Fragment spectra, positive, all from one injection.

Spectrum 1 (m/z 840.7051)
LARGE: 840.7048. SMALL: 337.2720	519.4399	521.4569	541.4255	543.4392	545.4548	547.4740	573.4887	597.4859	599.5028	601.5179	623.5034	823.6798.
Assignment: Level 3: TG 50:6 | C53H90O6 | [M+NH4]+. Observed at 575 s.
Annotated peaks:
- 840.7048 = precursor
- 823.6798 = C53H91O6+ (loss of NH3)
- 623.5034 = C41H67O4+
- 601.5179 = C39H69O4+
- 599.5028 = C39H67O4+
- 597.4859 = C39H65O4+
- 573.4887 = C37H65O4+
- 547.4740 = C35H63O4+
- 545.4548 = C35H61O4+
- 543.4392 = C35H59O4+
- 541.4255 = C35H57O4+
- 521.4569 = C33H61O4+
- 519.4399 = C33H59O4+

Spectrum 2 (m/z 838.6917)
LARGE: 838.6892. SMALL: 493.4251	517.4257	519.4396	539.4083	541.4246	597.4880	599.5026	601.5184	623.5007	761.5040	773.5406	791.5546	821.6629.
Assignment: [M+NH4]+ of TG 50:7, C53H88O6 (rule-based lipid annotation). Sum composition; the individual chains are not resolved. Observed at 565 s.
Annotated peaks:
- 838.6892 = precursor
- 821.6629 = C53H89O6+ (loss of NH3)
- 623.5007 = C41H67O4+
- 601.5184 = C39H69O4+
- 599.5026 = C39H67O4+
- 597.4880 = C39H65O4+
- 541.4246 = C35H57O4+
- 539.4083 = C35H55O4+
- 519.4396 = C33H59O4+
- 517.4257 = C33H57O4+
- 493.4251 = C31H57O4+

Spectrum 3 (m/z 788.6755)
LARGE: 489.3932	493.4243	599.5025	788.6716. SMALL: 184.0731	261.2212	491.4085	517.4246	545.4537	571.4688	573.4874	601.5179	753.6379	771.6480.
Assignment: Lipid: TG 46:4 (C49H86O6, [M+NH4]+). Only the total of carbons and double bonds is known. Observed at 562 s.
Annotated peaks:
- 788.6716 = precursor
- 771.6480 = C49H87O6+ (loss of NH3)
- 753.6379 = C49H85O5+ (loss of H2O + NH3)
- 601.5179 = C39H69O4+
- 599.5025 = C39H67O4+
- 573.4874 = C37H65O4+
- 517.4246 = C33H57O4+
- 493.4243 = C31H57O4+
- 491.4085 = C31H55O4+
- 489.3932 = C31H53O4+
- 261.2212 = C18H29O+

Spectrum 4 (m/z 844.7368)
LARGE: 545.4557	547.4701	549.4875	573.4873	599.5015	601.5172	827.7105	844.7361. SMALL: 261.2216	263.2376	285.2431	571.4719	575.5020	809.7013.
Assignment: [M+NH4]+ of TG 50:4, C53H94O6 (rule-based lipid annotation). Observed at 595 s.
Annotated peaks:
- 844.7361 = precursor
- 827.7105 = C53H95O6+ (loss of NH3)
- 809.7013 = C53H93O5+ (loss of H2O + NH3)
- 601.5172 = C39H69O4+
- 599.5015 = C39H67O4+
- 575.5020 = C37H67O4+
- 573.4873 = C37H65O4+
- 571.4719 = C37H63O4+
- 549.4875 = C35H65O4+
- 547.4701 = C35H63O4+
- 545.4557 = C35H61O4+
- 285.2431 = C17H33O3+
- 263.2376 = C18H31O+
- 261.2216 = C18H29O+

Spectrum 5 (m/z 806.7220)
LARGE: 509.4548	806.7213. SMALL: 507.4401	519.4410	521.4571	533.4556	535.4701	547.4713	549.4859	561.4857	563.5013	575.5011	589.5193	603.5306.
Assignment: [M+NH4]+ of TG 47:2, C50H92O6 (rule-based lipid annotation). Observed at 597 s.
Annotated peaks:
- 806.7213 = precursor
- 589.5193 = C38H69O4+
- 575.5011 = C37H67O4+
- 563.5013 = C36H67O4+
- 561.4857 = C36H65O4+
- 549.4859 = C35H65O4+
- 547.4713 = C35H63O4+
- 535.4701 = C34H63O4+
- 533.4556 = C34H61O4+
- 521.4571 = C33H61O4+
- 519.4410 = C33H59O4+
- 509.4548 = C32H61O4+
- 507.4401 = C32H59O4+

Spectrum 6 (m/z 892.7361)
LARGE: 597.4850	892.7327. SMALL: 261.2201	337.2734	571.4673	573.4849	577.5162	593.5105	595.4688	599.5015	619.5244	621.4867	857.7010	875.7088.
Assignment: [M+NH4]+ of TG 54:8, C57H94O6 (rule-based lipid annotation). Observed at 580 s.
Annotated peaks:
- 892.7327 = precursor
- 875.7088 = C57H95O6+ (loss of NH3)
- 857.7010 = C57H93O5+ (loss of H2O + NH3)
- 621.4867 = C41H65O4+
- 599.5015 = C39H67O4+
- 597.4850 = C39H65O4+
- 337.2734 = C21H37O3+
- 261.2201 = C18H29O+

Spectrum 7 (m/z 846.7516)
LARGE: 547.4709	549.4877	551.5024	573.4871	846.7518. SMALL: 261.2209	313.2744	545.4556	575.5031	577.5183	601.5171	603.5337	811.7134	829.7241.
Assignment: [M+NH4]+ of TG 50:3, C53H96O6 (rule-based lipid annotation). Sum composition; the individual chains are not resolved. Observed at 610 s.
Annotated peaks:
- 846.7518 = precursor
- 829.7241 = C53H97O6+ (loss of NH3)
- 603.5337 = C39H71O4+
- 601.5171 = C39H69O4+
- 577.5183 = C37H69O4+
- 575.5031 = C37H67O4+
- 573.4871 = C37H65O4+
- 551.5024 = C35H67O4+
- 549.4877 = C35H65O4+
- 547.4709 = C35H63O4+
- 545.4556 = C35H61O4+
- 313.2744 = C19H37O3+
- 261.2209 = C18H29O+

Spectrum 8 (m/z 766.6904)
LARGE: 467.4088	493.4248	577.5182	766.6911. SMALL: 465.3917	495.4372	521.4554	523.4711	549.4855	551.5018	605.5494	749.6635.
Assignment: Lipid: TG 44:1 (C47H88O6, [M+NH4]+). Observed at 587 s.
Annotated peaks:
- 766.6911 = precursor
- 605.5494 = C39H73O4+
- 577.5182 = C37H69O4+
- 549.4855 = C35H65O4+
- 521.4554 = C33H61O4+
- 493.4248 = C31H57O4+
- 467.4088 = C29H55O4+
- 465.3917 = C29H53O4+

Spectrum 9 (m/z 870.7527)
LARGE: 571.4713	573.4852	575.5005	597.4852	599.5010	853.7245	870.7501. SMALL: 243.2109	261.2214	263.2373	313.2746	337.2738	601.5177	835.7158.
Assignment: [M+NH4]+ of TG 52:5, C55H96O6 (rule-based lipid annotation). Observed at 599 s.
Annotated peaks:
- 870.7501 = precursor
- 853.7245 = C55H97O6+ (loss of NH3)
- 835.7158 = C55H95O5+ (loss of H2O + NH3)
- 601.5177 = C39H69O4+
- 599.5010 = C39H67O4+
- 597.4852 = C39H65O4+
- 573.4852 = C37H65O4+
- 571.4713 = C37H63O4+
- 337.2738 = C21H37O3+
- 313.2746 = C19H37O3+
- 263.2373 = C18H31O+
- 261.2214 = C18H29O+
- 243.2109 = C18H27+

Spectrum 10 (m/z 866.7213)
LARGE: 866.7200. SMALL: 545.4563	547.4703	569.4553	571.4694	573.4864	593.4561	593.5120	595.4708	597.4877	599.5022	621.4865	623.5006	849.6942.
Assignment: Level 3: TG 52:7 | C55H92O6 | [M+NH4]+. Observed at 577 s.
Annotated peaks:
- 866.7200 = precursor
- 849.6942 = C55H93O6+ (loss of NH3)
- 623.5006 = C41H67O4+
- 621.4865 = C41H65O4+
- 599.5022 = C39H67O4+
- 597.4877 = C39H65O4+
- 595.4708 = C39H63O4+
- 593.5120 = C37H69O5+
- 593.4561 = C39H61O4+
- 573.4864 = C37H65O4+
- 571.4694 = C37H63O4+
- 569.4553 = C37H61O4+
- 547.4703 = C35H63O4+
- 545.4563 = C35H61O4+

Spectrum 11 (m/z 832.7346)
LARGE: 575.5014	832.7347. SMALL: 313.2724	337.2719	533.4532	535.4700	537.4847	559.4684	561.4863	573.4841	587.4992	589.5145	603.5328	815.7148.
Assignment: Level 3: TG 49:3 | C52H94O6 | [M+NH4]+. Observed at 602 s.
Annotated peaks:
- 832.7347 = precursor
- 815.7148 = C52H95O6+ (loss of NH3)
- 603.5328 = C39H71O4+
- 575.5014 = C37H67O4+
- 561.4863 = C36H65O4+
- 535.4700 = C34H63O4+
- 313.2724 = C19H37O3+

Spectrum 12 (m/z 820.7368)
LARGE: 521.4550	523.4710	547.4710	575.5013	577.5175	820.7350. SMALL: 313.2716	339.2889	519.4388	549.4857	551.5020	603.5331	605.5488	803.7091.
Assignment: triacylglycerol; TG 48:2; C51H94O6; [M+NH4]+. Observed at 607 s.
Annotated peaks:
- 820.7350 = precursor
- 803.7091 = C51H95O6+ (loss of NH3)
- 603.5331 = C39H71O4+
- 577.5175 = C37H69O4+
- 575.5013 = C37H67O4+
- 551.5020 = C35H67O4+
- 549.4857 = C35H65O4+
- 547.4710 = C35H63O4+
- 523.4710 = C33H63O4+
- 521.4550 = C33H61O4+
- 519.4388 = C33H59O4+
- 339.2889 = C21H39O3+

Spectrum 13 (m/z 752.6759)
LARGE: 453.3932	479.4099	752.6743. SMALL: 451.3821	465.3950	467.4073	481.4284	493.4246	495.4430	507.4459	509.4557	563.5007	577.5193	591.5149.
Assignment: Lipid: TG 43:1 (C46H86O6, [M+NH4]+). Observed at 579 s.
Annotated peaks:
- 752.6743 = precursor
- 577.5193 = C37H69O4+
- 563.5007 = C36H67O4+
- 509.4557 = C32H61O4+
- 495.4430 = C31H59O4+
- 493.4246 = C31H57O4+
- 481.4284 = C30H57O4+
- 479.4099 = C30H55O4+
- 467.4073 = C29H55O4+
- 465.3950 = C29H53O4+
- 453.3932 = C28H53O4+

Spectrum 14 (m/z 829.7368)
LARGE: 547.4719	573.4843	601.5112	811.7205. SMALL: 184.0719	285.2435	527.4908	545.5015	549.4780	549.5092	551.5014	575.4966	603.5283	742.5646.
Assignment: Unknown. Observed at 608 s.

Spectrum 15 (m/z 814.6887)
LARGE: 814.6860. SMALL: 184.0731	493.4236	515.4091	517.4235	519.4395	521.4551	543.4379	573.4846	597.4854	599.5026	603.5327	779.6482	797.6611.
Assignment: Level 3: TG 48:5 | C51H88O6 | [M+NH4]+. Only the total of carbons and double bonds is known. Observed at 567 s.
Annotated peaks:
- 814.6860 = precursor
- 603.5327 = C39H71O4+
- 599.5026 = C39H67O4+
- 597.4854 = C39H65O4+
- 521.4551 = C33H61O4+
- 519.4395 = C33H59O4+
- 517.4235 = C33H57O4+
- 515.4091 = C33H55O4+
- 493.4236 = C31H57O4+

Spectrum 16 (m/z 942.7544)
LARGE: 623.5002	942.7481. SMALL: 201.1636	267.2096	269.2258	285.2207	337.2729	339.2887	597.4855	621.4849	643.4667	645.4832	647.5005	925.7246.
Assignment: triacylglycerol; TG 58:11; C61H96O6; [M+NH4]+. Observed at 583 s.
Annotated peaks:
- 942.7481 = precursor
- 925.7246 = C61H97O6+ (loss of NH3)
- 647.5005 = C43H67O4+
- 621.4849 = C41H65O4+
- 597.4855 = C39H65O4+
- 339.2887 = C21H39O3+
- 337.2729 = C21H37O3+
- 285.2207 = C20H29O+
- 267.2096 = C20H27+
- 201.1636 = C15H21+

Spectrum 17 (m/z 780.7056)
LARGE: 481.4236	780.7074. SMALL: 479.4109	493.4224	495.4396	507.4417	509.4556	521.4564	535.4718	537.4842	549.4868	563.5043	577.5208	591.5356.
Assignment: [M+NH4]+ of TG 45:1, C48H90O6 (rule-based lipid annotation). Only the total of carbons and double bonds is known. Observed at 594 s.
Annotated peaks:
- 780.7074 = precursor
- 591.5356 = C38H71O4+
- 577.5208 = C37H69O4+
- 563.5043 = C36H67O4+
- 549.4868 = C35H65O4+
- 535.4718 = C34H63O4+
- 521.4564 = C33H61O4+
- 509.4556 = C32H61O4+
- 507.4417 = C32H59O4+
- 495.4396 = C31H59O4+
- 481.4236 = C30H57O4+
- 479.4109 = C30H55O4+

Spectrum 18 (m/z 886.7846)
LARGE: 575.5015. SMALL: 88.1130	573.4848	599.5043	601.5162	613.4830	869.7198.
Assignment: [M+NH4]+ of TG 53:4, C56H100O6 (rule-based lipid annotation). Observed at 580 s.
Annotated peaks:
- 575.5015 = C37H67O4+

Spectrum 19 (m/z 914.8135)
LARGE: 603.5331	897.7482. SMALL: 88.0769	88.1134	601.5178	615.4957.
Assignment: Likely formula C58H104O6 ([M+NH4]+, ion C58H108NO6+). Class: Glycerolipids. Estimated probability 0.99. Observed at 595 s.
Annotated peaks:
- 615.4957 = C39H67O5+
- 603.5331 = C39H71O4+
- 601.5178 = C39H69O4+

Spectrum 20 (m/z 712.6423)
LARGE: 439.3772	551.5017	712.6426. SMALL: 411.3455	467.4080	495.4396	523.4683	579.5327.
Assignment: Level 3: TG 40:0 | C43H82O6 | [M+NH4]+. Observed at 566 s.
Annotated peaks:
- 712.6426 = precursor
- 551.5017 = C35H67O4+
- 495.4396 = C31H59O4+
- 467.4080 = C29H55O4+
- 439.3772 = C27H51O4+
- 411.3455 = C25H47O4+

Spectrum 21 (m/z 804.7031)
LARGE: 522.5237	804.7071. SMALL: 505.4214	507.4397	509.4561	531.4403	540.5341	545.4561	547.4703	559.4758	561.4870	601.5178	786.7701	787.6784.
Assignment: Ion formula C50H94NO6+; adduct and structure open. Estimated probability 0.98. Observed at 584 s.
Annotated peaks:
- 804.7071 = precursor
- 787.6784 = C50H91O6+ (loss of NH3)
- 601.5178 = C39H69O4+
- 561.4870 = C36H65O4+
- 559.4758 = C36H63O4+
- 547.4703 = C35H63O4+
- 545.4561 = C35H61O4+
- 540.5341 = C34H70NO3+
- 531.4403 = C34H59O4+
- 522.5237 = C34H68NO2+
- 509.4561 = C32H61O4+
- 507.4397 = C32H59O4+

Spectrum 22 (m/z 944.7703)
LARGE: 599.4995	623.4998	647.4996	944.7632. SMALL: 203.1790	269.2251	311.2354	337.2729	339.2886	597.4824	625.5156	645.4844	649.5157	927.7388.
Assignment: [M+NH4]+ of TG 58:10, C61H98O6 (rule-based lipid annotation). Observed at 593 s.
Annotated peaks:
- 944.7632 = precursor
- 339.2886 = C21H39O3+
- 337.2729 = C21H37O3+
- 203.1790 = C15H23+

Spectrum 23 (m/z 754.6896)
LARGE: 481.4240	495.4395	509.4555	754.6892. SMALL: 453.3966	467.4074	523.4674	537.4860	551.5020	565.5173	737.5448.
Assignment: triacylglycerol; TG 43:0; C46H88O6; [M+NH4]+. Observed at 589 s.
Annotated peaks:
- 754.6892 = precursor
- 565.5173 = C36H69O4+
- 551.5020 = C35H67O4+
- 537.4860 = C34H65O4+
- 509.4555 = C32H61O4+
- 495.4395 = C31H59O4+
- 481.4240 = C30H57O4+
- 467.4074 = C29H55O4+
- 453.3966 = C28H53O4+

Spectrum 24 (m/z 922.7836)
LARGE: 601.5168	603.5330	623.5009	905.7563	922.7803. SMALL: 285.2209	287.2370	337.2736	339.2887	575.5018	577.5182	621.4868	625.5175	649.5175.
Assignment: triacylglycerol; TG 56:7; C59H100O6; [M+NH4]+. Observed at 611 s.
Annotated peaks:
- 922.7803 = precursor
- 905.7563 = C59H101O6+ (loss of NH3)
- 649.5175 = C43H69O4+
- 625.5175 = C41H69O4+
- 623.5009 = C41H67O4+
- 621.4868 = C41H65O4+
- 603.5330 = C39H71O4+
- 601.5168 = C39H69O4+
- 577.5182 = C37H69O4+
- 575.5018 = C37H67O4+
- 339.2887 = C21H39O3+
- 337.2736 = C21H37O3+
- 287.2370 = C20H31O+
- 285.2209 = C20H29O+

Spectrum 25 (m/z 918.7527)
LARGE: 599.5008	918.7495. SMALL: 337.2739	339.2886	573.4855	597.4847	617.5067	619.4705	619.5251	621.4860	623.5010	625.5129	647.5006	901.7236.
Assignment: triacylglycerol; TG 56:9; C59H96O6; [M+NH4]+. Observed at 588 s.
Annotated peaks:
- 918.7495 = precursor
- 647.5006 = C43H67O4+
- 623.5010 = C41H67O4+
- 621.4860 = C41H65O4+
- 619.4705 = C41H63O4+
- 599.5008 = C39H67O4+
- 573.4855 = C37H65O4+
- 339.2886 = C21H39O3+
- 337.2739 = C21H37O3+

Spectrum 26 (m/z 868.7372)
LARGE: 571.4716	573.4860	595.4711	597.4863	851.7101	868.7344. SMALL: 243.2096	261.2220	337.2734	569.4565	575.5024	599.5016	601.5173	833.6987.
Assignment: Level 3: TG 52:6 | C55H94O6 | [M+NH4]+. Observed at 587 s.
Annotated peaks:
- 868.7344 = precursor
- 851.7101 = C55H95O6+ (loss of NH3)
- 833.6987 = C55H93O5+ (loss of H2O + NH3)
- 601.5173 = C39H69O4+
- 599.5016 = C39H67O4+
- 597.4863 = C39H65O4+
- 595.4711 = C39H63O4+
- 575.5024 = C37H67O4+
- 573.4860 = C37H65O4+
- 571.4716 = C37H63O4+
- 569.4565 = C37H61O4+
- 337.2734 = C21H37O3+
- 261.2220 = C18H29O+
- 243.2096 = C18H27+

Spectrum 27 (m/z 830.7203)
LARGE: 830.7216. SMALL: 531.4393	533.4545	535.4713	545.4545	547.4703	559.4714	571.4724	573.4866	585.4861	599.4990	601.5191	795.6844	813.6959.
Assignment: Level 3: TG 49:4 | C52H92O6 | [M+NH4]+. Observed at 587 s.
Annotated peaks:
- 830.7216 = precursor
- 813.6959 = C52H93O6+ (loss of NH3)
- 795.6844 = C52H91O5+ (loss of H2O + NH3)
- 601.5191 = C39H69O4+
- 585.4861 = C38H65O4+
- 573.4866 = C37H65O4+
- 571.4724 = C37H63O4+
- 559.4714 = C36H63O4+
- 547.4703 = C35H63O4+
- 545.4545 = C35H61O4+
- 535.4713 = C34H63O4+
- 533.4545 = C34H61O4+
- 531.4393 = C34H59O4+

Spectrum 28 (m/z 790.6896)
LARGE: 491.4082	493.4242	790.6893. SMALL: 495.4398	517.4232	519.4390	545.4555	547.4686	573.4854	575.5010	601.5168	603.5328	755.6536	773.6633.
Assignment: Lipid: TG 46:3 (C49H88O6, [M+NH4]+). Observed at 577 s.
Annotated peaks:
- 790.6893 = precursor
- 773.6633 = C49H89O6+ (loss of NH3)
- 755.6536 = C49H87O5+ (loss of H2O + NH3)
- 603.5328 = C39H71O4+
- 601.5168 = C39H69O4+
- 575.5010 = C37H67O4+
- 573.4854 = C37H65O4+
- 545.4555 = C35H61O4+
- 519.4390 = C33H59O4+
- 517.4232 = C33H57O4+
- 495.4398 = C31H59O4+
- 493.4242 = C31H57O4+
- 491.4082 = C31H55O4+

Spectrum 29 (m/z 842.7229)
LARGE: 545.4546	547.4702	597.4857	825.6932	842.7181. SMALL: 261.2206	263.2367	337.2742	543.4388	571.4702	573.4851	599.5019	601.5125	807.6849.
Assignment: triacylglycerol; TG 50:5; C53H92O6; [M+NH4]+. Observed at 582 s.
Annotated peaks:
- 842.7181 = precursor
- 825.6932 = C53H93O6+ (loss of NH3)
- 807.6849 = C53H91O5+ (loss of H2O + NH3)
- 599.5019 = C39H67O4+
- 597.4857 = C39H65O4+
- 573.4851 = C37H65O4+
- 571.4702 = C37H63O4+
- 547.4702 = C35H63O4+
- 545.4546 = C35H61O4+
- 543.4388 = C35H59O4+
- 337.2742 = C21H37O3+
- 261.2206 = C18H29O+

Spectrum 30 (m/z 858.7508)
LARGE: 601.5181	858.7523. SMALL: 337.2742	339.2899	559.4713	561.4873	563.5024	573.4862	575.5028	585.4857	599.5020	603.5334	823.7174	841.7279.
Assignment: Level 3: TG 51:4 | C54H96O6 | [M+NH4]+. Only the total of carbons and double bonds is known. Observed at 606 s.
Annotated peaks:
- 858.7523 = precursor
- 841.7279 = C54H97O6+ (loss of NH3)
- 603.5334 = C39H71O4+
- 601.5181 = C39H69O4+
- 599.5020 = C39H67O4+
- 585.4857 = C38H65O4+
- 575.5028 = C37H67O4+
- 573.4862 = C37H65O4+
- 563.5024 = C36H67O4+
- 561.4873 = C36H65O4+
- 559.4713 = C36H63O4+
- 339.2899 = C21H39O3+
- 337.2742 = C21H37O3+

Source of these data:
Source: Homo sapiens
Clinical group: scleroderma with PAH
Method: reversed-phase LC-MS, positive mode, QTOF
Material: plasma
Treatment: peak exercise
Study: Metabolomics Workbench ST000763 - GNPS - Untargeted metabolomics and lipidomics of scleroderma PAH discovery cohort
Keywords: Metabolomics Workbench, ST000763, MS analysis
